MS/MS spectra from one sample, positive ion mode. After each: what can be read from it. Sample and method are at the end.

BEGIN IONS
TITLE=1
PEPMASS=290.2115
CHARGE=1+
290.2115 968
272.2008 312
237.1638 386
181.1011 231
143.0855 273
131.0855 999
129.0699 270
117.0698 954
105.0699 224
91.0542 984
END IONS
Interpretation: Ion formula C18H28NO2+; adduct and structure open. Observed at 6.5 min.
Peak formulas, by exact mass: 91.0542 = C7H7+; 105.0699 = C8H9+; 117.0698 = C9H9+; 129.0699 = C10H9+; 131.0855 = C10H11+; 143.0855 = C11H11+; 237.1638 = C18H21+ loss of 2 H2O + NH3; 272.2008 = C18H26NO+ loss of H2O; 290.2115 = precursor

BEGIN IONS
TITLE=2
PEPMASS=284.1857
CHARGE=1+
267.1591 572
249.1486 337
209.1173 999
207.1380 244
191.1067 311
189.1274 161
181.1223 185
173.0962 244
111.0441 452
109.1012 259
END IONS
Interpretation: Likely formula C15H22O4 ([M+NH4]+, ion C15H26NO4+). Observed at 6.7 min.
Peak formulas, by exact mass: 109.1012 = C8H13+; 111.0441 = C6H7O2+; 173.0962 = C12H13O+; 181.1223 = C11H17O2+; 189.1274 = C13H17O+ loss of C2H9NO3; 191.1067 = C12H15O2+ loss of C3H11NO2; 207.1380 = C13H19O2+ loss of C2H7NO2; 209.1173 = C12H17O3+ loss of C3H9NO; 249.1486 = C15H21O3+ loss of H2O + NH3; 267.1591 = C15H23O4+ loss of NH3

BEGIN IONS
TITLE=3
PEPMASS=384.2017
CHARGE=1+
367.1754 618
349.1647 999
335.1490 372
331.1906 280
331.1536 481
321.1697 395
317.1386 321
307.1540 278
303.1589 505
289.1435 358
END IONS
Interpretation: Ion formula C19H30NO7+; adduct and structure open. Observed at 6.8 min.
Peak formulas, by exact mass: 289.1435 = C17H21O4+ loss of C2H9NO3; 303.1589 = C18H23O4+ loss of CH7NO3; 307.1540 = C17H23O5+ loss of C2H7NO2; 317.1386 = C18H21O5+ loss of CH9NO2; 321.1697 = C18H25O5+ loss of CH5NO2; 331.1536 = C19H23O5+ loss of 2 H2O + NH3; 335.1490 = C18H23O6+ loss of CH7NO; 349.1647 = C19H25O6+ loss of H2O + NH3; 367.1754 = C19H27O7+ loss of NH3

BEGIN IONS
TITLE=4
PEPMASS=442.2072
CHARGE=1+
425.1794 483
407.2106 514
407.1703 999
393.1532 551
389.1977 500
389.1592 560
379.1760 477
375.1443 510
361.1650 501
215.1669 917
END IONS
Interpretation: Ion formula C21H32NO9+; adduct and structure open. Observed at 6.6 min.
Peak formulas, by exact mass: 215.1669 = C15H21N+•; 361.1650 = C20H25O6+ loss of CH7NO3; 375.1443 = C20H23O7+ loss of CH9NO2; 379.1760 = C20H27O7+ loss of CH5NO2; 389.1592 = C21H25O7+ loss of 2 H2O + NH3; 407.1703 = C21H27O8+ loss of H2O + NH3

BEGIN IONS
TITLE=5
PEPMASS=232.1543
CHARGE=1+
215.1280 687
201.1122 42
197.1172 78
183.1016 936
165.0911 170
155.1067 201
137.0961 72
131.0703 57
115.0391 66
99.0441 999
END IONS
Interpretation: Ion formula C11H22NO4+; adduct and structure open. Class: Keto acids and derivatives. Observed at 6.8 min.
Peak formulas, by exact mass: 99.0441 = C5H7O2+; 115.0391 = C5H7O3+; 131.0703 = C6H11O3+; 137.0961 = C9H13O+ loss of C2H9NO3; 155.1067 = C9H15O2+ loss of C2H7NO2; 165.0911 = C10H13O2+ loss of CH9NO2; 183.1016 = C10H15O3+ loss of CH7NO; 197.1172 = C11H17O3+ loss of H2O + NH3; 201.1122 = C10H17O4+ loss of CH5N; 215.1280 = C11H19O4+ loss of NH3

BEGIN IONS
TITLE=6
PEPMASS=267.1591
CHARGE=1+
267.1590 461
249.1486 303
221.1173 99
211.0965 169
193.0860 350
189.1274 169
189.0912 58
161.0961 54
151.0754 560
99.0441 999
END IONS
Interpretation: Ion formula C15H23O4+; adduct and structure open. Observed at 6.8 min.
Peak formulas, by exact mass: 99.0441 = C5H7O2+; 151.0754 = C9H11O2+; 161.0961 = C11H13O+; 189.0912 = C12H13O2+ loss of C3H10O2; 189.1274 = C13H17O+ loss of C2H6O3; 193.0860 = C11H13O3+ loss of C4H10O; 211.0965 = C11H15O4+ loss of C4H8; 221.1173 = C13H17O3+ loss of C2H6O; 249.1486 = C15H21O3+ loss of H2O; 267.1590 = precursor

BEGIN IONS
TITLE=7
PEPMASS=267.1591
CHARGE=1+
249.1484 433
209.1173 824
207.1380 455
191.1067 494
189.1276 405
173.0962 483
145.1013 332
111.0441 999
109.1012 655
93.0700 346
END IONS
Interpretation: Ion formula C15H23O4+; adduct and structure open. Observed at 6.7 min.
Peak formulas, by exact mass: 93.0700 = C7H9+; 109.1012 = C8H13+; 111.0441 = C6H7O2+; 145.1013 = C11H13+; 173.0962 = C12H13O+ loss of C3H10O3; 189.1276 = C13H17O+ loss of C2H6O3; 191.1067 = C12H15O2+ loss of C3H8O2; 207.1380 = C13H19O2+ loss of C2H4O2; 209.1173 = C12H17O3+ loss of C3H6O; 249.1484 = C15H21O3+ loss of H2O

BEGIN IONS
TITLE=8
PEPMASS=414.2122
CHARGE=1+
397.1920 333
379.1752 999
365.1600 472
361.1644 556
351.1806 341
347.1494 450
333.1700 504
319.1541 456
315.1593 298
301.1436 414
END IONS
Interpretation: Likely formula C20H28O8 ([M+NH4]+, ion C20H32NO8+). Observed at 6.7 min.
Peak formulas, by exact mass: 301.1436 = C18H21O4+; 315.1593 = C19H23O4+ loss of CH9NO4; 319.1541 = C18H23O5+ loss of C2H9NO3; 333.1700 = C19H25O5+ loss of CH7NO3; 347.1494 = C19H23O6+ loss of CH9NO2; 351.1806 = C19H27O6+ loss of CH5NO2; 361.1644 = C20H25O6+ loss of 2 H2O + NH3; 365.1600 = C19H25O7+ loss of CH7NO; 379.1752 = C20H27O7+ loss of H2O + NH3

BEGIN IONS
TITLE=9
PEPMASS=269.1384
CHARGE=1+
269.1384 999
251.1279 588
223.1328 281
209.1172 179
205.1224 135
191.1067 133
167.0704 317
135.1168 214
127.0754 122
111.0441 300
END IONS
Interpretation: Ion formula C14H21O5+; adduct and structure open. Observed at 6.5 min.
Peak formulas, by exact mass: 111.0441 = C6H7O2+; 127.0754 = C7H11O2+; 135.1168 = C10H15+; 167.0704 = C9H11O3+; 191.1067 = C12H15O2+ loss of C2H6O3; 205.1224 = C13H17O2+ loss of CH2O2 + H2O; 209.1172 = C12H17O3+ loss of C2H4O2; 223.1328 = C13H19O3+ loss of CH2O2; 251.1279 = C14H19O4+ loss of H2O; 269.1384 = precursor

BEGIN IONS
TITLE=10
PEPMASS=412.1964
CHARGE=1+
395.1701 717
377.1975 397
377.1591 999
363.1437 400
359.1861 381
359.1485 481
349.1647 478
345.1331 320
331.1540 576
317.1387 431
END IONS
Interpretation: Likely formula C20H26O8 ([M+NH4]+, ion C20H30NO8+). Observed at 6.6 min.
Peak formulas, by exact mass: 317.1387 = C18H21O5+ loss of C2H9NO3; 331.1540 = C19H23O5+ loss of CH7NO3; 345.1331 = C19H21O6+ loss of CH9NO2; 349.1647 = C19H25O6+ loss of CH5NO2; 359.1485 = C20H23O6+ loss of 2 H2O + NH3; 363.1437 = C19H23O7+ loss of CH7NO; 377.1591 = C20H25O7+ loss of H2O + NH3; 395.1701 = C20H27O8+ loss of NH3

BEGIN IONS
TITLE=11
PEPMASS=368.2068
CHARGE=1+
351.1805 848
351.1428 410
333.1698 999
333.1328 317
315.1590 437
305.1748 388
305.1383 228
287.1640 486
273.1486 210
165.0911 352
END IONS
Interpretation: Likely formula C19H26O6 ([M+NH4]+, ion C19H30NO6+). Observed at 6.8 min.
Peak formulas, by exact mass: 165.0911 = C10H13O2+; 273.1486 = C17H21O3+ loss of C2H9NO3; 287.1640 = C18H23O3+ loss of CH7NO3; 305.1383 = C17H21O5+ loss of C2H9NO; 305.1748 = C18H25O4+ loss of CH5NO2; 315.1590 = C19H23O4+ loss of 2 H2O + NH3; 333.1698 = C19H25O5+ loss of H2O + NH3; 351.1805 = C19H27O6+ loss of NH3

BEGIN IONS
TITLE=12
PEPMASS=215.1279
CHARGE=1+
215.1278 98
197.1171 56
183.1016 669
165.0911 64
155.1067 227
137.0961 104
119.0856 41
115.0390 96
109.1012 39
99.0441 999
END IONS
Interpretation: Ion formula C11H19O4+; adduct and structure open. Class: Keto acids and derivatives. Observed at 6.7 min.
Peak formulas, by exact mass: 99.0441 = C5H7O2+; 115.0390 = C5H7O3+; 119.0856 = C9H11+ loss of C2H8O4; 137.0961 = C9H13O+ loss of C2H6O3; 155.1067 = C9H15O2+ loss of C2H4O2; 165.0911 = C10H13O2+ loss of CH6O2; 183.1016 = C10H15O3+ loss of CH4O; 197.1171 = C11H17O3+ loss of H2O; 215.1278 = precursor

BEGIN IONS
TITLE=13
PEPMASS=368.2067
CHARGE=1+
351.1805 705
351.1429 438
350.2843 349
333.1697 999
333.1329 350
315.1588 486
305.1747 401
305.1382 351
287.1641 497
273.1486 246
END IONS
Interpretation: Likely formula C19H26O6 ([M+NH4]+, ion C19H30NO6+). Observed at 6.6 min.
Peak formulas, by exact mass: 273.1486 = C17H21O3+ loss of C2H9NO3; 287.1641 = C18H23O3+ loss of CH7NO3; 305.1382 = C17H21O5+ loss of C2H9NO; 305.1747 = C18H25O4+ loss of CH5NO2; 315.1588 = C19H23O4+ loss of 2 H2O + NH3; 333.1697 = C19H25O5+ loss of H2O + NH3; 351.1805 = C19H27O6+ loss of NH3

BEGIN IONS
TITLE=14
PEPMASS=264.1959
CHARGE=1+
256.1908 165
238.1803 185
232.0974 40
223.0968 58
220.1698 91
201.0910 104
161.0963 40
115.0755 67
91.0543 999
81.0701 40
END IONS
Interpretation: Ion formula C16H26NO2+; adduct and structure open. Observed at 6.7 min.
Peak formulas, by exact mass: 81.0701 = C6H9+; 91.0543 = C7H7+; 115.0755 = C6H11O2+; 161.0963 = C11H13O+; 220.1698 = C14H22NO+ loss of C2H4O; 238.1803 = C14H24NO2+ loss of C2H2

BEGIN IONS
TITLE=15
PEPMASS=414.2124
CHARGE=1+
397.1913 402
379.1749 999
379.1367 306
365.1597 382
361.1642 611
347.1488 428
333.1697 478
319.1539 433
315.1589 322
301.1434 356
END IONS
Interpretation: Likely formula C20H28O8 ([M+NH4]+, ion C20H32NO8+). Observed at 6.6 min.
Peak formulas, by exact mass: 301.1434 = C18H21O4+; 315.1589 = C19H23O4+ loss of CH9NO4; 319.1539 = C18H23O5+ loss of C2H9NO3; 333.1697 = C19H25O5+ loss of CH7NO3; 347.1488 = C19H23O6+ loss of CH9NO2; 361.1642 = C20H25O6+ loss of 2 H2O + NH3; 365.1597 = C19H25O7+ loss of CH7NO; 379.1749 = C20H27O7+ loss of H2O + NH3

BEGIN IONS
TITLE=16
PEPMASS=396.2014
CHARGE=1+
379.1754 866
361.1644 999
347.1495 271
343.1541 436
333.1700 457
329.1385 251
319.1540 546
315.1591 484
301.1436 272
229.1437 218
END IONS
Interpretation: Likely formula C20H26O7 ([M+NH4]+, ion C20H30NO7+). Observed at 6.7 min.
Peak formulas, by exact mass: 229.1437 = C12H21O4+; 301.1436 = C18H21O4+ loss of C2H9NO3; 315.1591 = C19H23O4+ loss of CH7NO3; 319.1540 = C18H23O5+ loss of C2H7NO2; 329.1385 = C19H21O5+ loss of CH9NO2; 333.1700 = C19H25O5+ loss of CH5NO2; 343.1541 = C20H23O5+ loss of 2 H2O + NH3; 347.1495 = C19H23O6+ loss of CH7NO; 361.1644 = C20H25O6+ loss of H2O + NH3; 379.1754 = C20H27O7+ loss of NH3

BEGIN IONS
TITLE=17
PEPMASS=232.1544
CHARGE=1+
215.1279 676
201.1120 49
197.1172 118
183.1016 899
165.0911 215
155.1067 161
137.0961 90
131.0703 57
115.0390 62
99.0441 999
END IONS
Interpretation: Ion formula C11H22NO4+; adduct and structure open. Class: Keto acids and derivatives. Observed at 6.8 min.
Peak formulas, by exact mass: 99.0441 = C5H7O2+; 115.0390 = C5H7O3+; 131.0703 = C6H11O3+; 137.0961 = C9H13O+ loss of C2H9NO3; 155.1067 = C9H15O2+ loss of C2H7NO2; 165.0911 = C10H13O2+ loss of CH9NO2; 183.1016 = C10H15O3+ loss of CH7NO; 197.1172 = C11H17O3+ loss of H2O + NH3; 201.1120 = C10H17O4+ loss of CH5N; 215.1279 = C11H19O4+ loss of NH3

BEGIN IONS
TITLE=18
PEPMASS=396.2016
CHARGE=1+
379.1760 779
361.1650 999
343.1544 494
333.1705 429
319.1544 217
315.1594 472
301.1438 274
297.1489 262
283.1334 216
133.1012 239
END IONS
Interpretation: Likely formula C20H26O7 ([M+NH4]+, ion C20H30NO7+). Observed at 6.6 min.
Peak formulas, by exact mass: 133.1012 = C10H13+; 283.1334 = C18H19O3+; 297.1489 = C19H21O3+ loss of CH9NO4; 301.1438 = C18H21O4+ loss of C2H9NO3; 315.1594 = C19H23O4+ loss of CH7NO3; 319.1544 = C18H23O5+ loss of C2H7NO2; 333.1705 = C19H25O5+ loss of CH5NO2; 343.1544 = C20H23O5+ loss of 2 H2O + NH3; 361.1650 = C20H25O6+ loss of H2O + NH3; 379.1760 = C20H27O7+ loss of NH3

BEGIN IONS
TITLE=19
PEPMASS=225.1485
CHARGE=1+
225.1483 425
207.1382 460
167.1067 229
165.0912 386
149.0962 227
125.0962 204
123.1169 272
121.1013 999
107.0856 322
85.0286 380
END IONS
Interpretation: Likely formula C13H20O3 ([M+H]+, ion C13H21O3+). Observed at 6.6 min.
Peak formulas, by exact mass: 85.0286 = C4H5O2+; 107.0856 = C8H11+; 121.1013 = C9H13+; 123.1169 = C9H15+; 125.0962 = C8H13O+; 149.0962 = C10H13O+ loss of C3H8O2; 165.0912 = C10H13O2+ loss of C3H8O; 167.1067 = C10H15O2+ loss of C3H6O; 207.1382 = C13H19O2+ loss of H2O; 225.1483 = precursor

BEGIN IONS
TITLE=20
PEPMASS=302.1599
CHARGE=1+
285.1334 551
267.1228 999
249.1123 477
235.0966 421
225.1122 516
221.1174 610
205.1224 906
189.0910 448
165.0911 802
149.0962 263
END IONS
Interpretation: Likely formula C14H20O6 ([M+NH4]+, ion C14H24NO6+). Observed at 6.8 min.
Peak formulas, by exact mass: 149.0962 = C10H13O+; 165.0911 = C10H13O2+; 189.0910 = C12H13O2+; 205.1224 = C13H17O2+ loss of CH7NO4; 221.1174 = C13H17O3+ loss of CH7NO3; 225.1122 = C12H17O4+ loss of C2H7NO2; 235.0966 = C13H15O4+ loss of CH9NO2; 249.1123 = C14H17O4+ loss of 2 H2O + NH3; 267.1228 = C14H19O5+ loss of H2O + NH3; 285.1334 = C14H21O6+ loss of NH3

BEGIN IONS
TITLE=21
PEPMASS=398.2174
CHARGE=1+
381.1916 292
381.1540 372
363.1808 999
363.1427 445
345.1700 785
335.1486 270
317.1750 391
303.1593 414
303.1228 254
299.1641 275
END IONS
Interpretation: Ion formula C20H32NO7+; adduct and structure open. Observed at 6.6 min.
Peak formulas, by exact mass: 299.1641 = C19H23O3+ loss of CH9NO4; 303.1228 = C17H19O5+ loss of C3H13NO2; 303.1593 = C18H23O4+ loss of C2H9NO3; 317.1750 = C19H25O4+ loss of CH7NO3; 335.1486 = C18H23O6+ loss of C2H9NO; 345.1700 = C20H25O5+ loss of 2 H2O + NH3; 363.1808 = C20H27O6+ loss of H2O + NH3; 381.1916 = C20H29O7+ loss of NH3

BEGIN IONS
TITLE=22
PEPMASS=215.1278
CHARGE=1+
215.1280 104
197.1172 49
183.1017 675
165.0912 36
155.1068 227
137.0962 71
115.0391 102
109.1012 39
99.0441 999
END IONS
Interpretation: Ion formula C11H19O4+; adduct and structure open. Class: Keto acids and derivatives. Observed at 6.8 min.
Peak formulas, by exact mass: 99.0441 = C5H7O2+; 115.0391 = C5H7O3+; 137.0962 = C9H13O+ loss of C2H6O3; 155.1068 = C9H15O2+ loss of C2H4O2; 183.1017 = C10H15O3+ loss of CH4O; 197.1172 = C11H17O3+ loss of H2O; 215.1280 = precursor

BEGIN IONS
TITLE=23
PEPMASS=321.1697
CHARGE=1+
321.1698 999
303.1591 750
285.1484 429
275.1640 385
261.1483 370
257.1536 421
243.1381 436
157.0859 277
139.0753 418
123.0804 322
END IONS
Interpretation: Ion formula C18H25O5+; adduct and structure open. Observed at 6.7 min.
Peak formulas, by exact mass: 123.0804 = C8H11O+; 139.0753 = C8H11O2+; 157.0859 = C8H13O3+; 243.1381 = C16H19O2+ loss of C2H6O3; 257.1536 = C17H21O2+ loss of CH2O2 + H2O; 261.1483 = C16H21O3+ loss of C2H4O2; 275.1640 = C17H23O3+ loss of CH2O2; 285.1484 = C18H21O3+ loss of 2 H2O; 303.1591 = C18H23O4+ loss of H2O; 321.1698 = precursor

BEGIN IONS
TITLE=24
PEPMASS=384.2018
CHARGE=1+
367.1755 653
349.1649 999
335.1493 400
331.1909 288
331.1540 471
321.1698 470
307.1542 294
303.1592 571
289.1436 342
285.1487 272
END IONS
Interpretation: Likely formula C19H26O7 ([M+NH4]+, ion C19H30NO7+). Observed at 6.7 min.
Peak formulas, by exact mass: 285.1487 = C18H21O3+ loss of CH9NO4; 289.1436 = C17H21O4+ loss of C2H9NO3; 303.1592 = C18H23O4+ loss of CH7NO3; 307.1542 = C17H23O5+ loss of C2H7NO2; 321.1698 = C18H25O5+ loss of CH5NO2; 331.1540 = C19H23O5+ loss of 2 H2O + NH3; 335.1493 = C18H23O6+ loss of CH7NO; 349.1649 = C19H25O6+ loss of H2O + NH3; 367.1755 = C19H27O7+ loss of NH3

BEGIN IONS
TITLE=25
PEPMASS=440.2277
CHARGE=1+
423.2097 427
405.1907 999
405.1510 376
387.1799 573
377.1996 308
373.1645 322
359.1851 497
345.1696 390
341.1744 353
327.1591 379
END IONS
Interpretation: Likely formula C22H30O8 ([M+NH4]+, ion C22H34NO8+). Observed at 6.9 min.
Peak formulas, by exact mass: 327.1591 = C20H23O4+; 341.1744 = C21H25O4+ loss of CH9NO4; 345.1696 = C20H25O5+ loss of C2H9NO3; 359.1851 = C21H27O5+ loss of CH7NO3; 373.1645 = C21H25O6+ loss of CH9NO2; 387.1799 = C22H27O6+ loss of 2 H2O + NH3; 405.1907 = C22H29O7+ loss of H2O + NH3

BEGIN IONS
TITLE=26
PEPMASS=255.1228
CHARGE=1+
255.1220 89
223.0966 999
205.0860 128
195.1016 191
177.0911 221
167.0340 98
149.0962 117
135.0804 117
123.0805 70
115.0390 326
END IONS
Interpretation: Ion formula C13H19O5+; adduct and structure open. Observed at 6.7 min.
Peak formulas, by exact mass: 115.0390 = C5H7O3+; 123.0805 = C8H11O+; 135.0804 = C9H11O+; 149.0962 = C10H13O+; 167.0340 = C8H7O4+ loss of C5H12O; 177.0911 = C11H13O2+ loss of C2H6O3; 195.1016 = C11H15O3+ loss of C2H4O2; 205.0860 = C12H13O3+ loss of CH6O2; 223.0966 = C12H15O4+ loss of CH4O; 255.1220 = precursor

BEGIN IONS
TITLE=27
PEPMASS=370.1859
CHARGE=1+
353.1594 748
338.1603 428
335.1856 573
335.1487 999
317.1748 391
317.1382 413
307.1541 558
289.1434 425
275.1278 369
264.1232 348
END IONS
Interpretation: Ion formula C18H28NO7+; adduct and structure open. Observed at 6.7 min.
Peak formulas, by exact mass: 264.1232 = C14H18NO4+; 275.1278 = C16H19O4+ loss of C2H9NO3; 289.1434 = C17H21O4+ loss of CH7NO3; 307.1541 = C17H23O5+ loss of CH5NO2; 317.1382 = C18H21O5+ loss of 2 H2O + NH3; 335.1487 = C18H23O6+ loss of H2O + NH3; 338.1603 = C17H24NO6+ loss of CH4O; 353.1594 = C18H25O7+ loss of NH3

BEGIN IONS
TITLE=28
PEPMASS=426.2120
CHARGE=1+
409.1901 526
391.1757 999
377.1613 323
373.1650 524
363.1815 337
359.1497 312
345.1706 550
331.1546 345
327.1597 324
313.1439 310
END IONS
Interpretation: Ion formula C21H32NO8+; adduct and structure open. Observed at 6.5 min.
Peak formulas, by exact mass: 313.1439 = C19H21O4+; 327.1597 = C20H23O4+ loss of CH9NO4; 331.1546 = C19H23O5+ loss of C2H9NO3; 345.1706 = C20H25O5+ loss of CH7NO3; 359.1497 = C20H23O6+ loss of CH9NO2; 363.1815 = C20H27O6+ loss of CH5NO2; 373.1650 = C21H25O6+ loss of 2 H2O + NH3; 391.1757 = C21H27O7+ loss of H2O + NH3

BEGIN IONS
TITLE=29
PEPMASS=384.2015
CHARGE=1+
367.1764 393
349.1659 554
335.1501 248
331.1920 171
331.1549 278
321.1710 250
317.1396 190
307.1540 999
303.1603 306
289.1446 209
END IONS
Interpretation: Likely formula C19H26O7 ([M+NH4]+, ion C19H30NO7+). Observed at 6.9 min.
Peak formulas, by exact mass: 289.1446 = C17H21O4+ loss of C2H9NO3; 307.1540 = C17H23O5+ loss of C2H7NO2; 317.1396 = C18H21O5+ loss of CH9NO2; 331.1549 = C19H23O5+ loss of 2 H2O + NH3; 335.1501 = C18H23O6+ loss of CH7NO; 367.1764 = C19H27O7+ loss of NH3

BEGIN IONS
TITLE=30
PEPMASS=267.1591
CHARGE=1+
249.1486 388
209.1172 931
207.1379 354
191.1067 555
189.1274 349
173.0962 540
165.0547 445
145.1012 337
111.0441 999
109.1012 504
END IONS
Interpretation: Ion formula C15H23O4+; adduct and structure open. Observed at 6.5 min.
Peak formulas, by exact mass: 109.1012 = C8H13+; 111.0441 = C6H7O2+; 145.1012 = C11H13+; 165.0547 = C9H9O3+; 173.0962 = C12H13O+ loss of C3H10O3; 189.1274 = C13H17O+ loss of C2H6O3; 191.1067 = C12H15O2+ loss of C3H8O2; 207.1379 = C13H19O2+ loss of C2H4O2; 209.1172 = C12H17O3+ loss of C3H6O; 249.1486 = C15H21O3+ loss of H2O

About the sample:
Source given for the study: Ocean Environmental Samples
Instrument: Q Exactive
Study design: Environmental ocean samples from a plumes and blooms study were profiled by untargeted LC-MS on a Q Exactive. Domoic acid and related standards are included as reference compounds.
Method: Q Exactive LC-MS
Title: 220420 PlumesBlooms EnvMetabOrbi
